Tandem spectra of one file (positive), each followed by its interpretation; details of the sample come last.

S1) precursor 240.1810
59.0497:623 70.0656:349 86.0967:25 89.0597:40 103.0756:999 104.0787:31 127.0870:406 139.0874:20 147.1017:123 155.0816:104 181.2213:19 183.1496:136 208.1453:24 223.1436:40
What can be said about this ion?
Ion formula C10H26NO5+; adduct and structure open. Likely class: Organooxygen compounds. Eluted at 2.4 min.
Annotated peaks: 147.1017 C7H15O3+ (C3H11NO2 lost); 103.0756 C5H11O2+ (C5H15NO3 lost); 89.0597 C4H9O2+ (C6H17NO3 lost); 59.0497 C3H7O+ (C7H19NO4 lost)

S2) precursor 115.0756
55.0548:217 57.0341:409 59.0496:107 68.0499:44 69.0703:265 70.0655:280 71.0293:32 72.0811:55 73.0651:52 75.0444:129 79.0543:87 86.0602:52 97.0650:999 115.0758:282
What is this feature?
Level 4: C6H11O2+. Eluted at 2.3 min.
Annotated peaks: 115.0758 precursor; 97.0650 C6H9O+ (H2O lost); 79.0543 C6H7+ (2 H2O lost); 75.0444 C3H7O2+ (C3H4 lost); 73.0651 C4H9O+ (C2H2O lost); 69.0703 C5H9+ (CH2O2 lost); 59.0496 C3H7O+ (C3H4O lost); 57.0341 C3H5O+ (C3H6O lost); 55.0548 C4H7+ (C2H4O2 lost)

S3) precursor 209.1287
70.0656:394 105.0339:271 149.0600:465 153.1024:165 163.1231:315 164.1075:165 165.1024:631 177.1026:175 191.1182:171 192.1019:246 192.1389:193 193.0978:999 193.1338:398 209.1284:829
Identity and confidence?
Ion formula C11H17N2O2+; adduct and structure open. Eluted at 2.0 min.
Annotated peaks: 209.1284 precursor; 193.0978 C10H13N2O2+ (CH4 lost); 192.1019 C11H14NO2+ (NH3 lost); 191.1182 C11H15N2O+ (H2O lost); 177.1026 C10H13N2O+ (CH4O lost); 165.1024 C9H13N2O+ (C2H4O lost); 164.1075 C10H14NO+ (CH3NO lost); 163.1231 C10H15N2+ (CH2O2 lost); 153.1024 C8H13N2O+ (C3H4O lost); 149.0600 C9H9O2+ (C2H8N2 lost); 105.0339 C7H5O+ (C4H12N2O lost); 70.0656 C4H8N+ (C7H9NO2 lost)

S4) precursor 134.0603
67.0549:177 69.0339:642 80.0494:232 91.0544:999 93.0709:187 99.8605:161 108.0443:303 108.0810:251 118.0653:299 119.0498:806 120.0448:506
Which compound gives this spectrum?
Ion formula C8H8NO+; adduct and structure open. Eluted at 2.0 min.
Annotated peaks: 120.0448 C7H6NO+ (CH2 lost); 108.0443 C6H6NO+ (C2H2 lost); 91.0544 C7H7+ (HNCO lost); 80.0494 C5H6N+ (C3H2O lost); 69.0339 C4H5O+ (C4H3N lost); 67.0549 C5H7+ (C3HNO lost)

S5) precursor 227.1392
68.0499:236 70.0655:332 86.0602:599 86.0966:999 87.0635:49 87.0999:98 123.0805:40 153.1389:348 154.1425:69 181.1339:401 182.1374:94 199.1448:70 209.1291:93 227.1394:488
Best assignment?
C11H19N2O3+; most likely C11H18N2O3 as [M+H]+. No structure assigned. Likely class: Carboxylic acids and derivatives. Eluted at 2.0 min.
Annotated peaks: 227.1394 precursor; 209.1291 C11H17N2O2+ (H2O lost); 199.1448 C10H19N2O2+ (CO lost); 181.1339 C10H17N2O+ (CH2O2 lost); 153.1389 C9H17N2+ (C2H2O3 lost); 86.0966 C5H12N+ (C6H7NO3 lost); 86.0602 C4H8NO+ (C7H11NO2 lost); 70.0655 C4H8N+ (C7H11NO3 lost); 68.0499 C4H6N+ (C7H13NO3 lost)
Candidates for C11H18N2O3 [M+H]+, with the chance of each: CC(C)CC1NC(=O)C2C(O)CCN2C1=O: 0.27; cyclo(L-Leu-L-4-Hyp), CC(C)CC1NC(=O)C2CC(O)CN2C1=O: 0.12; cyclo(2-Hydroxy-Pro-Leu), CC(C)CC1NC(=O)C2(O)CCCN2C1=O: 0.09; CCC(C)C1NC(=O)C2C(O)CCN2C1=O: 0.06; CC(C)CC1N=C(O)C2CCC(O)N2C1=O: 0.06; other: 0.40

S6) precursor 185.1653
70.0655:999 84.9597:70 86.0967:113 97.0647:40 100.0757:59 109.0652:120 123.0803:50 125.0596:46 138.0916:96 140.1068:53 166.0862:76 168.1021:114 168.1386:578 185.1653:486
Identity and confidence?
Ion formula C10H21N2O+; adduct and structure open. Eluted at 2.1 min.
Annotated peaks: 185.1653 precursor; 168.1386 C10H18NO+ (NH3 lost); 140.1068 C8H14NO+ (C2H7N lost); 100.0757 C5H10NO+ (C5H11N lost); 97.0647 C6H9O+ (C4H12N2 lost); 86.0967 C5H12N+ (C5H9NO lost); 70.0655 C4H8N+ (C6H13NO lost)

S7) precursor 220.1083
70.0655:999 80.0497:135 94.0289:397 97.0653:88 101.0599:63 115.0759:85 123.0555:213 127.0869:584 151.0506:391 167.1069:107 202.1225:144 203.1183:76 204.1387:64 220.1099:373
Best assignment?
C11H14N3O2+; most likely C11H13N3O2 as [M+H]+. No structure assigned. Likely class: Carboxylic acids and derivatives. Eluted at 2.3 min.
Annotated peaks: 220.1099 precursor; 151.0506 C7H7N2O2+ (C4H7N lost); 127.0869 C6H11N2O+ (C5H3NO lost); 123.0555 C6H7N2O+ (C5H7NO lost); 115.0759 C6H11O2+ (C5H3N3 lost); 101.0599 C5H9O2+ (C6H5N3 lost); 97.0653 C6H9O+ (C5H5N3O lost); 94.0289 C5H4NO+ (C6H10N2O lost); 80.0497 C5H6N+ (C6H8N2O2 lost); 70.0655 C4H8N+ (C7H6N2O2 lost)
Candidates for C11H13N3O2 [M+H]+, with the chance of each: O=C(c1ccc[nH]1)N1CC(=O)N(C2CC2)C1 (in silico): 0.13; other: 0.87

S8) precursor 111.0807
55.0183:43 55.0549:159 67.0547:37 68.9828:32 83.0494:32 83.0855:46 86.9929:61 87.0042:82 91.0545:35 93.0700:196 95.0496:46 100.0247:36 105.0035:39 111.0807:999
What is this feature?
Ion formula C7H11O+; adduct and structure open. Eluted at 2.5 min.
Annotated peaks: 111.0807 precursor; 95.0496 C6H7O+ (CH4 lost); 93.0700 C7H9+ (H2O lost); 83.0855 C6H11+ (CO lost); 83.0494 C5H7O+ (C2H4 lost); 67.0547 C5H7+ (C2H4O lost); 55.0549 C4H7+ (C3H4O lost); 55.0183 C3H3O+ (C4H8 lost)

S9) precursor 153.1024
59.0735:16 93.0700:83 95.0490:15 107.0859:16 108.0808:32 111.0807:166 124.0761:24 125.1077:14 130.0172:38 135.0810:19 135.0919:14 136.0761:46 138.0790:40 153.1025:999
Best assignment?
Ion formula C8H13N2O+; adduct and structure open. Eluted at 2.1 min.
Annotated peaks: 153.1025 precursor; 138.0790 C7H10N2O+•; 136.0761 C8H10NO+ (NH3 lost); 135.0919 C8H11N2+ (H2O lost); 125.1077 C7H13N2+ (CO lost); 124.0761 C7H10NO+ (CH3N lost); 111.0807 C7H11O+ (CH2N2 lost); 108.0808 C7H10N+ (CH3NO lost); 95.0490 C6H7O+ (C2H6N2 lost); 93.0700 C7H9+ (CH4N2O lost)

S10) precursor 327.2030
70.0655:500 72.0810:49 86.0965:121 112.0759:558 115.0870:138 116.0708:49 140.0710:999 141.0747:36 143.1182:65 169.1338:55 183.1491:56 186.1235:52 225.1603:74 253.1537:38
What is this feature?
C15H27N4O4+; most likely C15H26N4O4 as [M+H]+. No structure assigned. Likely class: Polypeptides. Eluted at 2.1 min.
Annotated peaks: 225.1603 C12H21N2O2+ (C3H6N2O2 lost); 186.1235 C8H16N3O2+ (C7H11NO2 lost); 183.1491 C10H19N2O+ (C5H8N2O3 lost); 169.1338 C9H17N2O+ (C6H10N2O3 lost); 143.1182 C7H15N2O+ (C8H12N2O3 lost); 140.0710 C7H10NO2+ (C8H17N3O2 lost); 116.0708 C5H10NO2+; 115.0870 C5H11N2O+; 112.0759 C6H10NO+; 86.0965 C5H12N+; 72.0810 C4H10N+; 70.0655 C4H8N+

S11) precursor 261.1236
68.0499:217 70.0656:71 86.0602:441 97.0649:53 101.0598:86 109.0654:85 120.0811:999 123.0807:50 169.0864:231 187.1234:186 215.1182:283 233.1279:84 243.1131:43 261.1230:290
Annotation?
Ion formula C14H17N2O3+; adduct and structure open. Likely class: Carboxylic acids and derivatives. Eluted at 2.2 min.
Annotated peaks: 261.1230 precursor; 243.1131 C14H15N2O2+ (H2O lost); 215.1182 C13H15N2O+ (CH2O2 lost); 187.1234 C12H15N2+ (C2H2O3 lost); 169.0864 C9H13O3+ (C5H4N2 lost); 120.0811 C8H10N+ (C6H7NO3 lost); 109.0654 C7H9O+ (C7H8N2O2 lost); 101.0598 C5H9O2+ (C9H8N2O lost); 97.0649 C6H9O+ (C8H8N2O2 lost); 86.0602 C4H8NO+ (C10H9NO2 lost); 70.0656 C4H8N+ (C10H9NO3 lost); 68.0499 C4H6N+ (C10H11NO3 lost)

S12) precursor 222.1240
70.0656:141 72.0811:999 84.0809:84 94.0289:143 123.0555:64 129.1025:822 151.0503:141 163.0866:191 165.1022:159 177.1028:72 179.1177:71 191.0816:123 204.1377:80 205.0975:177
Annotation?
Ion formula C11H16N3O2+; adduct and structure open. Likely class: Carboxylic acids and derivatives. Eluted at 2.2 min.
Annotated peaks: 205.0975 C11H13N2O2+ (NH3 lost); 191.0816 C10H11N2O2+ (CH5N lost); 179.1177 C10H15N2O+ (HNCO lost); 177.1028 C10H13N2O+ (CH3NO lost); 165.1022 C9H13N2O+ (C2H3NO lost); 163.0866 C9H11N2O+ (C2H5NO lost); 151.0503 C7H7N2O2+ (C4H9N lost); 129.1025 C6H13N2O+ (C5H3NO lost); 123.0555 C6H7N2O+ (C5H9NO lost); 94.0289 C5H4NO+ (C6H12N2O lost); 84.0809 C5H10N+ (C6H6N2O2 lost); 72.0811 C4H10N+ (C7H6N2O2 lost); 70.0656 C4H8N+ (C7H8N2O2 lost)

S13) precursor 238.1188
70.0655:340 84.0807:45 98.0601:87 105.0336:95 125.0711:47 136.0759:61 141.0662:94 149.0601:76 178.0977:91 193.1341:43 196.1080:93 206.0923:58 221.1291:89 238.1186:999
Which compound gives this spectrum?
Ion formula C11H16N3O3+; adduct and structure open. Eluted at 2.0 min.
Annotated peaks: 238.1186 precursor; 206.0923 C10H12N3O2+ (CH4O lost); 196.1080 C9H14N3O2+ (C2H2O lost); 178.0977 C9H12N3O+ (C2H4O2 lost); 149.0601 C9H9O2+ (C2H7N3O lost); 141.0662 C6H9N2O2+ (C5H7NO lost); 136.0759 C8H10NO+ (C3H6N2O2 lost); 125.0711 C6H9N2O+ (C5H7NO2 lost); 105.0336 C7H5O+ (C4H11N3O2 lost); 98.0601 C5H8NO+ (C6H8N2O2 lost); 84.0807 C5H10N+ (C6H6N2O3 lost); 70.0655 C4H8N+ (C7H8N2O3 lost)

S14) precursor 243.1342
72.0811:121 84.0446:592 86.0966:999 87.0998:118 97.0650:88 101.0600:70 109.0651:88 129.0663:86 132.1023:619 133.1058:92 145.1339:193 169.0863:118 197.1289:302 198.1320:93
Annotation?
C11H19N2O4+; most likely C11H18N2O4 as [M+H]+. No structure assigned. Likely class: Carboxylic acids and derivatives. Eluted at 2.3 min.
Annotated peaks: 197.1289 C10H17N2O2+ (CH2O2 lost); 169.0863 C9H13O3+ (C2H6N2O lost); 145.1339 C7H17N2O+ (C4H2O3 lost); 132.1023 C6H14NO2+ (C5H5NO2 lost); 129.0663 C5H9N2O2+ (C6H10O2 lost); 109.0651 C7H9O+ (C4H10N2O3 lost); 101.0600 C5H9O2+ (C6H10N2O2 lost); 97.0650 C6H9O+ (C5H10N2O3 lost); 86.0966 C5H12N+ (C6H7NO4 lost); 84.0446 C4H6NO+ (C7H13NO3 lost); 72.0811 C4H10N+ (C7H9NO4 lost)
Candidates for C11H18N2O4 [M+H]+, with the chance of each: Pyroglutamylleucine, CC(C)CC(NC(=O)C1CCC(=O)N1)C(=O)O: 0.13; CC(C)CC1NC(=O)C(CCC(=O)O)NC1=O: 0.03; other: 0.84

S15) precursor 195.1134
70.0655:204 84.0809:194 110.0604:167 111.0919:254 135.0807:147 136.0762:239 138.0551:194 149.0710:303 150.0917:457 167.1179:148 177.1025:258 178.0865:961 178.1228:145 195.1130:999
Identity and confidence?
Ion formula C10H15N2O2+; adduct and structure open. Eluted at 2.1 min.
Annotated peaks: 195.1130 precursor; 178.0865 C10H12NO2+ (NH3 lost); 177.1025 C10H13N2O+ (H2O lost); 167.1179 C9H15N2O+ (CO lost); 150.0917 C9H12NO+ (CH3NO lost); 149.0710 C8H9N2O+ (C2H6O lost); 138.0551 C7H8NO2+ (C3H7N lost); 136.0762 C8H10NO+ (C2H5NO lost); 135.0807 C9H11O+ (CH4N2O lost); 111.0919 C6H11N2+ (C4H4O2 lost); 110.0604 C6H8NO+ (C4H7NO lost); 84.0809 C5H10N+ (C5H5NO2 lost); 70.0655 C4H8N+ (C6H7NO2 lost)

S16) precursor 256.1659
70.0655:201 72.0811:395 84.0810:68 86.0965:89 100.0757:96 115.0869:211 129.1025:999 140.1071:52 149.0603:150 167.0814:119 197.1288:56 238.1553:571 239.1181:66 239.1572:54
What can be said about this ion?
C12H22N3O3+; most likely C12H21N3O3 as [M+H]+. No structure assigned. Eluted at 2.1 min.
Annotated peaks: 238.1553 C12H20N3O2+ (H2O lost); 197.1288 C10H17N2O2+ (C2H5NO lost); 167.0814 C8H11N2O2+ (C4H11NO lost); 149.0603 C9H9O2+ (C3H13N3O lost); 140.1071 C8H14NO+ (C4H8N2O2 lost); 129.1025 C6H13N2O+ (C6H9NO2 lost); 115.0869 C5H11N2O+ (C7H11NO2 lost); 100.0757 C5H10NO+ (C7H12N2O2 lost); 86.0965 C5H12N+ (C7H10N2O3 lost); 84.0810 C5H10N+ (C7H12N2O3 lost); 72.0811 C4H10N+ (C8H12N2O3 lost); 70.0655 C4H8N+ (C8H14N2O3 lost)

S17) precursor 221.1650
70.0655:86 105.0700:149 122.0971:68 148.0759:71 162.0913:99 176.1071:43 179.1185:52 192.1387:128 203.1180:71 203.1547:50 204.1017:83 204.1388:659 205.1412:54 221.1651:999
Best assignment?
C13H21N2O+; most likely C13H20N2O as [M+H]+. No structure assigned. Eluted at 2.6 min.
Annotated peaks: 221.1651 precursor; 204.1388 C13H18NO+ (NH3 lost); 203.1547 C13H19N2+ (H2O lost); 192.1387 C12H18NO+ (CH3N lost); 179.1185 C10H15N2O+ (C3H6 lost); 176.1071 C11H14NO+ (C2H7N lost); 162.0913 C10H12NO+ (C3H9N lost); 148.0759 C9H10NO+ (C4H11N lost); 122.0971 C8H12N+ (C5H9NO lost); 105.0700 C8H9+ (C5H12N2O lost); 70.0655 C4H8N+ (C9H13NO lost)

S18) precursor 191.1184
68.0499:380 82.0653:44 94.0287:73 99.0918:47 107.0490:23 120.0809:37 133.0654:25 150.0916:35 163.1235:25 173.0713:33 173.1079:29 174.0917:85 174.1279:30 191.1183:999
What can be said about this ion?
Ion formula C11H15N2O+; adduct and structure open. Eluted at 2.5 min.
Annotated peaks: 191.1183 precursor; 174.0917 C11H12NO+ (NH3 lost); 173.1079 C11H13N2+ (H2O lost); 163.1235 C10H15N2+ (CO lost); 150.0916 C9H12NO+ (C2H3N lost); 133.0654 C9H9O+ (C2H6N2 lost); 120.0809 C8H10N+ (C3H5NO lost); 107.0490 C7H7O+ (C4H8N2 lost); 99.0918 C5H11N2+ (C6H4O lost); 94.0287 C5H4NO+ (C6H11N lost); 82.0653 C5H8N+ (C6H7NO lost); 68.0499 C4H6N+ (C7H9NO lost)

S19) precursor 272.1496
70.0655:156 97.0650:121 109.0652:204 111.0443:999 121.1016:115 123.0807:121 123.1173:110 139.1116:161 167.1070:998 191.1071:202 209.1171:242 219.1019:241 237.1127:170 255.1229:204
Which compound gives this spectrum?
Ion formula C13H22NO5+; adduct and structure open. Eluted at 2.6 min.
Annotated peaks: 255.1229 C13H19O5+ (NH3 lost); 237.1127 C13H17O4+ (H2O + NH3 lost); 219.1019 C13H15O3+ (2 H2O + NH3 lost); 209.1171 C12H17O3+ (CH5NO2 lost); 191.1071 C12H15O2+ (CH7NO3 lost); 167.1070 C10H15O2+ (C3H7NO3 lost); 139.1116 C9H15O+ (C4H7NO4 lost); 123.1173 C9H15+ (C4H7NO5 lost); 121.1016 C9H13+ (C4H9NO5 lost); 111.0443 C6H7O2+ (C7H15NO3 lost); 109.0652 C7H9O+ (C6H13NO4 lost); 97.0650 C6H9O+ (C7H13NO4 lost)

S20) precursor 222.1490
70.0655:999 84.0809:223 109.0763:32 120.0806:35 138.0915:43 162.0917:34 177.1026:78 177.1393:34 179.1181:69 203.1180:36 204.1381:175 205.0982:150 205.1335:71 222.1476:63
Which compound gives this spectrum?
Ion formula C13H20NO2+; adduct and structure open. Eluted at 2.2 min.
Annotated peaks: 222.1476 precursor; 204.1381 C13H18NO+ (H2O lost); 138.0915 C8H12NO+ (C5H8O lost); 84.0809 C5H10N+ (C8H10O2 lost); 70.0655 C4H8N+ (C9H12O2 lost)

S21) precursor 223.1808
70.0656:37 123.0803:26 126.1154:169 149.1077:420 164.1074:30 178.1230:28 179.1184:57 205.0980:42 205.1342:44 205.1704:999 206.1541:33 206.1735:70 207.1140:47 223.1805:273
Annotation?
C13H23N2O+; most likely C13H22N2O as [M+H]+. No structure assigned. Eluted at 2.5 min.
Annotated peaks: 223.1805 precursor; 205.1704 C13H21N2+ (H2O lost); 179.1184 C10H15N2O+ (C3H8 lost); 149.1077 C9H13N2+ (C4H10O lost)

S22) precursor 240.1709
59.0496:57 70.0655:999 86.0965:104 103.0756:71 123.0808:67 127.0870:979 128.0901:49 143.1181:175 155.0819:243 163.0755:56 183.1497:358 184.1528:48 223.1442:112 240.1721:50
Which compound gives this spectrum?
Ion formula C12H22N3O2+; adduct and structure open. Likely class: Carboxylic acids and derivatives. Eluted at 2.3 min.
Annotated peaks: 240.1721 precursor; 223.1442 C12H19N2O2+ (NH3 lost); 183.1497 C10H19N2O+ (C2H3NO lost); 155.0819 C7H11N2O2+ (C5H11N lost); 143.1181 C7H15N2O+ (C5H7NO lost); 127.0870 C6H11N2O+ (C6H11NO lost); 103.0756 C5H11O2+ (C7H11N3 lost); 86.0965 C5H12N+ (C7H10N2O2 lost); 70.0655 C4H8N+ (C8H14N2O2 lost); 59.0496 C3H7O+ (C9H15N3O lost)

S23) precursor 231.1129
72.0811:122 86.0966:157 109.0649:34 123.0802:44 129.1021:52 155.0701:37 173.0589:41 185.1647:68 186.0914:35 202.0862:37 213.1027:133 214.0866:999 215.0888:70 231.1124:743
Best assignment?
C13H15N2O2+; most likely C13H14N2O2 as [M+H]+. No structure assigned. Eluted at 2.1 min.
Annotated peaks: 231.1124 precursor; 214.0866 C13H12NO2+ (NH3 lost); 213.1027 C13H13N2O+ (H2O lost); 72.0811 C4H10N+ (C9H5NO2 lost)

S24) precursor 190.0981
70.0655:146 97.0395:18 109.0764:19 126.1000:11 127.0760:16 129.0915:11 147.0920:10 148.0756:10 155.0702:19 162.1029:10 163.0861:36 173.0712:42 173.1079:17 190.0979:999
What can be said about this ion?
Ion formula probably C10H12N3O+. Eluted at 2.0 min.
Annotated peaks: 190.0979 precursor; 173.0712 C10H9N2O+ (NH3 lost); 163.0861 C9H11N2O+ (HCN lost); 162.1029 C9H12N3+ (CO lost); 148.0756 C9H10NO+ (CH2N2 lost); 147.0920 C9H11N2+ (HNCO lost); 109.0764 C6H9N2+ (C4H3NO lost); 97.0395 C4H5N2O+ (C6H7N lost); 70.0655 C4H8N+ (C6H4N2O lost)

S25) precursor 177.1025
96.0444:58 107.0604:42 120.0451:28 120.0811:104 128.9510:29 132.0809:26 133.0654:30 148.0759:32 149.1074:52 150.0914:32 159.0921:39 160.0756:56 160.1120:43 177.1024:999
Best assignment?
Ion formula C10H13N2O+; adduct and structure open. Eluted at 2.0 min.
Annotated peaks: 177.1024 precursor; 160.0756 C10H10NO+ (NH3 lost); 159.0921 C10H11N2+ (H2O lost); 150.0914 C9H12NO+ (HCN lost); 149.1074 C9H13N2+ (CO lost); 148.0759 C9H10NO+ (CH3N lost); 133.0654 C9H9O+ (CH4N2 lost); 132.0809 C9H10N+ (CH3NO lost); 120.0811 C8H10N+ (C2H3NO lost); 120.0451 C7H6NO+ (C3H7N lost); 107.0604 C6H7N2+ (C4H6O lost); 96.0444 C5H6NO+ (C5H7N lost)

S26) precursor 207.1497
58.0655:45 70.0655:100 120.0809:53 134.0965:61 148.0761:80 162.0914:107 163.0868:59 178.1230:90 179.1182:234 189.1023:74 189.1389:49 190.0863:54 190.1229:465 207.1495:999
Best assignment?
Ion formula C12H19N2O+; adduct and structure open. Eluted at 2.2 min.
Annotated peaks: 207.1495 precursor; 190.1229 C12H16NO+ (NH3 lost); 189.1389 C12H17N2+ (H2O lost); 179.1182 C10H15N2O+ (C2H4 lost); 178.1230 C11H16NO+ (CH3N lost); 163.0868 C9H11N2O+ (C3H8 lost); 162.0914 C10H12NO+ (C2H7N lost); 148.0761 C9H10NO+ (C3H9N lost); 134.0965 C9H12N+ (C3H7NO lost); 120.0809 C8H10N+ (C4H9NO lost); 70.0655 C4H8N+ (C8H11NO lost); 58.0655 C3H8N+ (C9H11NO lost)

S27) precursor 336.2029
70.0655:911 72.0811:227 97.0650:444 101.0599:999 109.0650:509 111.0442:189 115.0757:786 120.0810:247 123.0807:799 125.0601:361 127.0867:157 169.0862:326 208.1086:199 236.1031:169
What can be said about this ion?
Ion formula C15H30NO7+; adduct and structure open. Eluted at 2.3 min.
Annotated peaks: 169.0862 C9H13O3+ (C6H17NO4 lost); 125.0601 C7H9O2+; 115.0757 C6H11O2+; 111.0442 C6H7O2+; 109.0650 C7H9O+; 101.0599 C5H9O2+; 97.0650 C6H9O+

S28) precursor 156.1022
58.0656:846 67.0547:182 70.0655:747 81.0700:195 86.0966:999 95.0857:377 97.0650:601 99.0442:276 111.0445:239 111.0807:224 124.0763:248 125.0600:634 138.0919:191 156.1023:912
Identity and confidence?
Ion formula C8H14NO2+; adduct and structure open. Eluted at 2.0 min.
Annotated peaks: 156.1023 precursor; 138.0919 C8H12NO+ (H2O lost); 125.0600 C7H9O2+ (CH5N lost); 124.0763 C7H10NO+ (CH4O lost); 111.0807 C7H11O+ (CH3NO lost); 111.0445 C6H7O2+ (C2H7N lost); 99.0442 C5H7O2+ (C3H7N lost); 97.0650 C6H9O+ (C2H5NO lost); 95.0857 C7H11+ (CH3NO2 lost); 86.0966 C5H12N+ (C3H2O2 lost); 81.0700 C6H9+ (C2H5NO2 lost); 70.0655 C4H8N+ (C4H6O2 lost); 67.0547 C5H7+ (C3H7NO2 lost); 58.0656 C3H8N+ (C5H6O2 lost)

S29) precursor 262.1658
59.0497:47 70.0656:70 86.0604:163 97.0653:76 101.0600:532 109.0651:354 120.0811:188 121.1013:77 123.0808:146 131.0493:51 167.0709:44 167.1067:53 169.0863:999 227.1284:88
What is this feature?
C12H24NO5+; most likely C12H20O5 as [M+NH4]+. No structure assigned. Eluted at 2.3 min.
Annotated peaks: 227.1284 C12H19O4+ (H2O + NH3 lost); 169.0863 C9H13O3+ (C3H11NO2 lost); 167.1067 C10H15O2+ (C2H9NO3 lost); 167.0709 C9H11O3+ (C3H13NO2 lost); 131.0493 C9H7O+ (C3H17NO4 lost); 121.1013 C9H13+ (C3H11NO5 lost); 109.0651 C7H9O+ (C5H15NO4 lost); 101.0600 C5H9O2+ (C7H15NO3 lost); 97.0653 C6H9O+ (C6H15NO4 lost); 59.0497 C3H7O+

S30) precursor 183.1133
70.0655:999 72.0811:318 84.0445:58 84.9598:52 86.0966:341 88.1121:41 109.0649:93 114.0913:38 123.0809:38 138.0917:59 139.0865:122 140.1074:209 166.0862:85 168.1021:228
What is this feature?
Ion formula C9H15N2O2+; adduct and structure open. Eluted at 2.0 min.
Annotated peaks: 166.0862 C9H12NO2+ (NH3 lost); 140.1074 C8H14NO+ (HNCO lost); 139.0865 C7H11N2O+ (C2H4O lost); 138.0917 C8H12NO+ (CH3NO lost); 109.0649 C7H9O+ (C2H6N2O lost); 86.0966 C5H12N+ (C4H3NO2 lost); 84.0445 C4H6NO+ (C5H9NO lost); 72.0811 C4H10N+ (C5H5NO2 lost); 70.0655 C4H8N+ (C5H7NO2 lost)

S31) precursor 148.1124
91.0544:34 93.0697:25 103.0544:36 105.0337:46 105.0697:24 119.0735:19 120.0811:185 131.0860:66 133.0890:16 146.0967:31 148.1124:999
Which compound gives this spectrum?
Ion formula C10H14N+; adduct and structure open. Eluted at 2.0 min.
Annotated peaks: 148.1124 precursor; 131.0860 C10H11+ (NH3 lost); 120.0811 C8H10N+ (C2H4 lost); 119.0735 C8H9N+•; 105.0697 C8H9+ (C2H5N lost); 103.0544 C8H7+ (C2H7N lost); 93.0697 C7H9+ (C3H5N lost); 91.0544 C7H7+ (C3H7N lost)

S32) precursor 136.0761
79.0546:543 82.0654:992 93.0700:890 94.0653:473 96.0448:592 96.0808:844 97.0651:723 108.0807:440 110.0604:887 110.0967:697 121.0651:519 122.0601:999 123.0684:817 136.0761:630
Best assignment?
Ion formula C8H10NO+; adduct and structure open. Eluted at 2.1 min.
Annotated peaks: 136.0761 precursor; 122.0601 C7H8NO+ (CH2 lost); 110.0604 C6H8NO+ (C2H2 lost); 108.0807 C7H10N+ (CO lost); 97.0651 C6H9O+ (C2HN lost); 96.0448 C5H6NO+ (C3H4 lost); 94.0653 C6H8N+ (C2H2O lost); 93.0700 C7H9+ (HNCO lost); 82.0654 C5H8N+ (C3H2O lost); 79.0546 C6H7+ (C2H3NO lost)

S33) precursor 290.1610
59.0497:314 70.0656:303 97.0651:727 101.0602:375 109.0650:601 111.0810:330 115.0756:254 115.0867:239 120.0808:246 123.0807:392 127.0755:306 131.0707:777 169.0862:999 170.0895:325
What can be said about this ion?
Ion formula C13H24NO6+; adduct and structure open. Eluted at 2.4 min.
Annotated peaks: 169.0862 C9H13O3+ (C4H11NO3 lost); 131.0707 C6H11O3+ (C7H13NO3 lost); 127.0755 C7H11O2+ (C6H13NO4 lost); 115.0756 C6H11O2+ (C7H13NO4 lost); 111.0810 C7H11O+ (C6H13NO5 lost); 109.0650 C7H9O+ (C6H15NO5 lost); 101.0602 C5H9O2+ (C8H15NO4 lost); 97.0651 C6H9O+ (C7H15NO5 lost); 59.0497 C3H7O+

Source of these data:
Source: Homo sapiens
Acquired on: Q Exactive
Preparation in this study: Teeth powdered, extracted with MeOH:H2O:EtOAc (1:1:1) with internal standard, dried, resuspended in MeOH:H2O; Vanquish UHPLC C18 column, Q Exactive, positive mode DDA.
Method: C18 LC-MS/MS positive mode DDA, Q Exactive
Material: tooth crown (enamel and dentin)
Treatment: peroxymonosulfate bleaching
Title: phase 3 300 human teeth samples
Keywords: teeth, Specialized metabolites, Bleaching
